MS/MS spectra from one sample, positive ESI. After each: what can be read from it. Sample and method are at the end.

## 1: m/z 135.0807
strong (>30%): 56.9654 73.0652 79.0545 [C6H7+] 84.9599 91.0544 [C7H7+] 107.0856 [C8H11+] 135.0803 [precursor]
medium (5-30%): 71.0294 89.0602 93.0699 [C7H9+] 105.0699 [C8H9+] 107.0490 [C7H7O+] 109.0647 [C7H9O+] 117.0699 [C9H9+]
ID: The ion is C9H11O+. Observed at 1.7 min.

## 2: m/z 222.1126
strong (>30%): 58.0656 [C3H8N+] 119.0492 [C8H7O+] 178.1228 [C11H16NO+] 222.1126 [precursor]
medium (5-30%): 91.0545 [C7H7+] 102.0914 [C5H12NO+] 123.1174 [C9H15+] 135.0442 [C8H7O2+] 163.0390 [C9H7O3+] 176.9808 199.9966
weak (<5%): 81.0699 [C6H9+] 90.9766 111.9681 133.0646 [C9H9O+] 163.0756 [C10H11O2+] 198.0185 200.0138
ID: The ion is C12H16NO3+. Observed at 1.7 min.
Structure candidates for C12H16NO3 [M]+, most likely first: C[N+](C)(C)CC(=O)c1ccc(C(=O)O)cc1 (in silico) (10%); C[N+](C)(C)C(C(=O)O)C(=O)c1ccccc1 (in silico) (10%); other (80%)

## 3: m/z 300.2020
strong (>30%): 89.0599 [C4H9O2+] 133.0860 [C6H13O3+] 283.1745 [C12H27O7+]
medium (5-30%): 177.1120
ID: Best structure, with high confidence: Hexaethylene glycol, OCCOCCOCCOCCOCCOCCO (C12H26O7, [M+NH4]+). Observed at 1.7 min.
Structure candidates for C12H26O7 [M+NH4]+, most likely first: Hexaethylene glycol, OCCOCCOCCOCCOCCOCCO (93%); other (7%)

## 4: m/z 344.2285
strong (>30%): 89.0598 [C4H9O2+] 133.0860 [C6H13O3+]
medium (5-30%): 177.1126 [C8H17O4+] 327.2014 [C14H31O8+]
ID: Best structure, with high confidence: heptaethylene glycol, OCCOCCOCCOCCOCCOCCOCCO (C14H30O8, [M+NH4]+). Observed at 1.8 min.
Structure candidates for C14H30O8 [M+NH4]+, most likely first: heptaethylene glycol, OCCOCCOCCOCCOCCOCCOCCO (96%); other (4%)

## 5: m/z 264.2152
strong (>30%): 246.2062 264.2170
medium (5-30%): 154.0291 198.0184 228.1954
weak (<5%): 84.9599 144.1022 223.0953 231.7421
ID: No confident match or formula. Observed at 1.8 min.

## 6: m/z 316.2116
strong (>30%): 102.0914 [C5H12NO+] 316.2119 [precursor]
medium (5-30%): 62.0605 [C2H8NO+] 81.0702 [C6H9+] 123.1169 [C9H15+]
weak (<5%): 115.0391 [C5H7O3+]
ID: C16H30NO5+; most likely C16H29NO5 as [M+H]+. No structure assigned. Observed at 1.8 min.
Structure candidates for C16H29NO5 [M+H]+, most likely first: COC(=O)CCC(=O)OCCN1C(C)(C)CC(O)CC1(C)C (11%); CC1(C)CC(OC(=O)CCCC(=O)O)CC(C)(C)N1CCO (in silico) (3%); COC(=O)CCC(=O)OC1CC(C)(C)N(CCO)C(C)(C)C1 (in silico) (3%); other (83%)

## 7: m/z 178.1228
strong (>30%): 119.0493 [C8H7O+] 178.1228 [precursor]
medium (5-30%): 58.0657 [C3H8N+] 91.0543 [C7H7+]
ID: The ion is C11H16NO+. Observed at 2.0 min.
Structure candidates for C11H16NO [M]+, most likely first: (3-formylphenyl)methyl-trimethylazanium, C[N+](C)(C)Cc1cccc(C=O)c1 (15%); (2-formylphenyl)methyl-trimethylazanium, C[N+](C)(C)Cc1ccccc1C=O (15%); trimethyl(phenacyl)azanium, C[N+](C)(C)CC(=O)c1ccccc1 (15%); (4-formylphenyl)methyl-trimethylazanium, C[N+](C)(C)Cc1ccc(C=O)cc1 (4%); other (51%)

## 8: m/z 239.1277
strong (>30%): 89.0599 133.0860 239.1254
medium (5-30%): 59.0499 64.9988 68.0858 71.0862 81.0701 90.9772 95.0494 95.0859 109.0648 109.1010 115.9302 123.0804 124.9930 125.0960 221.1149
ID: No annotation. Observed at 2.0 min.

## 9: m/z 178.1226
strong (>30%): 119.0493 [C8H7O+] 178.1228 [precursor]
medium (5-30%): 58.0657 [C3H8N+] 91.0543 [C7H7+]
ID: The ion is C11H16NO+. Observed at 2.2 min.
Structure candidates for C11H16NO [M]+, most likely first: (3-formylphenyl)methyl-trimethylazanium, C[N+](C)(C)Cc1cccc(C=O)c1 (15%); (2-formylphenyl)methyl-trimethylazanium, C[N+](C)(C)Cc1ccccc1C=O (15%); trimethyl(phenacyl)azanium, C[N+](C)(C)CC(=O)c1ccccc1 (15%); (4-formylphenyl)methyl-trimethylazanium, C[N+](C)(C)Cc1ccc(C=O)cc1 (4%); other (51%)

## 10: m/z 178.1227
strong (>30%): 119.0493 [C8H7O+] 178.1228 [precursor]
medium (5-30%): 58.0657 [C3H8N+] 91.0543 [C7H7+]
ID: The ion is C11H16NO+. Observed at 2.4 min.
Structure candidates for C11H16NO [M]+, most likely first: (3-formylphenyl)methyl-trimethylazanium, C[N+](C)(C)Cc1cccc(C=O)c1 (15%); (2-formylphenyl)methyl-trimethylazanium, C[N+](C)(C)Cc1ccccc1C=O (15%); trimethyl(phenacyl)azanium, C[N+](C)(C)CC(=O)c1ccccc1 (15%); (4-formylphenyl)methyl-trimethylazanium, C[N+](C)(C)Cc1ccc(C=O)cc1 (4%); other (51%)

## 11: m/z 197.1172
strong (>30%): 107.0857 [C8H11+] 133.1013 [C10H13+] 135.1169 [C10H15+] 179.1068 [C11H15O2+] 197.1173 [precursor]
medium (5-30%): 91.0543 [C7H7+] 93.0700 [C7H9+] 105.0704 [C8H9+] 113.9637 131.9743 151.0390 151.1122 [C10H15O+] 161.0963 [C11H13O+] 174.9853
weak (<5%): 95.0491 [C6H7O+] 109.0650 [C7H9O+] 119.0856 [C9H11+] 137.0598 [C8H9O2+] 180.1104
ID: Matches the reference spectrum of Loliolide. Formula C11H16O3, ion [M+H]+, structure CC1(C)CC(O)CC2(C)OC(=O)C=C12. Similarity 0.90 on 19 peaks. Observed at 2.4 min.

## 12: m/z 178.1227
strong (>30%): 119.0493 [C8H7O+] 178.1228 [precursor]
medium (5-30%): 58.0657 [C3H8N+] 91.0543 [C7H7+]
ID: The ion is C11H16NO+. Observed at 2.5 min.
Structure candidates for C11H16NO [M]+, most likely first: (3-formylphenyl)methyl-trimethylazanium, C[N+](C)(C)Cc1cccc(C=O)c1 (31%); (2-formylphenyl)methyl-trimethylazanium, C[N+](C)(C)Cc1ccccc1C=O (27%); trimethyl(phenacyl)azanium, C[N+](C)(C)CC(=O)c1ccccc1 (16%); (4-formylphenyl)methyl-trimethylazanium, C[N+](C)(C)Cc1ccc(C=O)cc1 (4%); other (22%)

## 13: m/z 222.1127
strong (>30%): 58.0656 [C3H8N+] 119.0493 [C8H7O+] 178.1229 [C11H16NO+] 222.1127 [precursor]
medium (5-30%): 90.9770 91.0544 [C7H7+] 135.0441 [C8H7O2+] 163.0392 [C9H7O3+] 176.9799 199.9973
weak (<5%): 56.9654 59.0735 84.9600 105.0697 [C8H9+] 111.9686 113.8511 133.0647 [C9H9O+] 158.9346 163.0759 [C10H11O2+] 175.0279 194.9915
ID: The ion is C12H16NO3+. Observed at 2.6 min.
Structure candidates for C12H16NO3 [M]+, most likely first: C[N+](C)(C)CC(=O)c1ccc(C(=O)O)cc1 (in silico) (10%); C[N+](C)(C)C(C(=O)O)C(=O)c1ccccc1 (in silico) (10%); other (80%)

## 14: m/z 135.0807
strong (>30%): 71.0294 107.0857 [C8H11+] 135.0811 [precursor]
medium (5-30%): 56.9653 73.0651 79.0544 [C6H7+] 84.9599 91.0542 [C7H7+] 93.0699 [C7H9+] 105.0699 [C8H9+] 107.0496 [C7H7O+]
weak (<5%): 101.9616 125.0593
ID: The ion is C9H11O+. Observed at 2.6 min.

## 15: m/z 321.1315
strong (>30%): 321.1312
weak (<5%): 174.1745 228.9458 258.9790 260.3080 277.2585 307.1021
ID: Not annotated. Observed at 2.6 min.

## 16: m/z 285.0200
strong (>30%): 108.0444 [C6H6NO+] 156.0115 [C6H6NO2S+]
medium (5-30%): 92.0494 [C6H6N+] 285.0201 [precursor]
weak (<5%): 81.0704 143.0943 202.1081
ID: C10H9ClN4O2S, seen as [M+H]+. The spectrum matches Sulfachloropyridazine, Nc1ccc(S(=O)(=O)Nc2ccc(Cl)nn2)cc1 (MSI level 2). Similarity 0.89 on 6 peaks. Observed at 2.6 min.

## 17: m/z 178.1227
strong (>30%): 119.0493 [C8H7O+] 178.1228 [precursor]
medium (5-30%): 58.0657 [C3H8N+] 91.0543 [C7H7+]
ID: The ion is C11H16NO+. Class: Benzene and substituted derivatives. Observed at 2.7 min.
Structure candidates for C11H16NO [M]+, most likely first: (3-formylphenyl)methyl-trimethylazanium, C[N+](C)(C)Cc1cccc(C=O)c1 (31%); (2-formylphenyl)methyl-trimethylazanium, C[N+](C)(C)Cc1ccccc1C=O (27%); trimethyl(phenacyl)azanium, C[N+](C)(C)CC(=O)c1ccccc1 (16%); (4-formylphenyl)methyl-trimethylazanium, C[N+](C)(C)Cc1ccc(C=O)cc1 (4%); other (22%)

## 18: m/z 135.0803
strong (>30%): 56.9653 71.0293 84.9599 91.0544 [C7H7+] 107.0855 [C8H11+] 135.0809 [precursor]
medium (5-30%): 53.9345 55.0184 [C3H3O+] 73.0652 75.9566 79.0546 [C6H7+] 80.0348 83.0377 93.0699 [C7H9+] 105.0700 [C8H9+] 107.0491 [C7H7O+] 110.0182 117.0696 [C9H9+] 118.0652
ID: The ion is C9H11O+. Observed at 2.8 min.
Structure candidates for C9H10O [M+H]+, most likely first: Cinnamic alcohol, OCC=Cc1ccccc1 (9%); 2-Phenylpropanal, CC(C=O)c1ccccc1 (5%); other (86%)

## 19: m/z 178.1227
strong (>30%): 119.0492 [C8H7O+] 178.1228 [precursor]
medium (5-30%): 58.0656 [C3H8N+] 91.0543 [C7H7+]
weak (<5%): 59.0735
ID: The ion is C11H16NO+. Observed at 2.9 min.

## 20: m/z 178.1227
strong (>30%): 119.0493 [C8H7O+] 178.1228 [precursor]
medium (5-30%): 58.0657 [C3H8N+] 91.0543 [C7H7+]
ID: The ion is C11H16NO+. Class: Benzene and substituted derivatives. Observed at 3.0 min.
Structure candidates for C11H16NO [M]+, most likely first: (3-formylphenyl)methyl-trimethylazanium, C[N+](C)(C)Cc1cccc(C=O)c1 (31%); (2-formylphenyl)methyl-trimethylazanium, C[N+](C)(C)Cc1ccccc1C=O (27%); trimethyl(phenacyl)azanium, C[N+](C)(C)CC(=O)c1ccccc1 (16%); (4-formylphenyl)methyl-trimethylazanium, C[N+](C)(C)Cc1ccc(C=O)cc1 (4%); other (22%)

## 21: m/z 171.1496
strong (>30%): 72.0448 [C3H6NO+] 88.9528 89.0711 [C3H9N2O+] 148.9772 171.1494 [precursor]
medium (5-30%): 55.0548 [C4H7+] 57.0341 [C3H5O+] 71.0496 [C4H7O+] 83.0858 [C6H11+] 97.0078 97.1012 [C7H13+] 106.9631 107.9504 124.9739 125.9612 130.0081 130.9663 139.1121 148.0185
weak (<5%): 69.0704 [C5H9+] 89.9398 93.0700 [C7H9+] 107.0855 [C8H11+] 120.0237 147.9900 153.0910
ID: The ion is C9H19N2O+. Observed at 3.1 min.
Structure candidates for C9H18N2O [M+H]+, most likely first: 3-Cyclohexyl-1,1-dimethylurea, CN(C)C(=O)NC1CCCCC1 (37%); other (63%)

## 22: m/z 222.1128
strong (>30%): 58.0657 [C3H8N+] 119.0493 [C8H7O+] 178.1227 [C11H16NO+] 222.1128 [precursor]
medium (5-30%): 90.9768 91.0545 [C7H7+] 135.0442 [C8H7O2+] 163.0388 [C9H7O3+] 167.0397 176.9812 199.9963
weak (<5%): 59.0735 84.9599 107.0864 [C8H11+] 111.9687 117.0693 [C9H9+] 118.0417 133.0651 [C9H9O+] 139.9635 157.9739 163.0754 [C10H11O2+]
ID: The ion is C12H16NO3+. Observed at 3.2 min.
Structure candidates for C12H16NO3 [M]+, most likely first: C[N+](C)(C)CC(=O)c1ccc(C(=O)O)cc1 (in silico) (10%); C[N+](C)(C)C(C(=O)O)C(=O)c1ccccc1 (in silico) (10%); other (80%)

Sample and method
Acquired on: Q Exactive
Method: C18 positive ESI, Q Exactive
Run type: blank
Title: Amerindians UrbanizationGradient
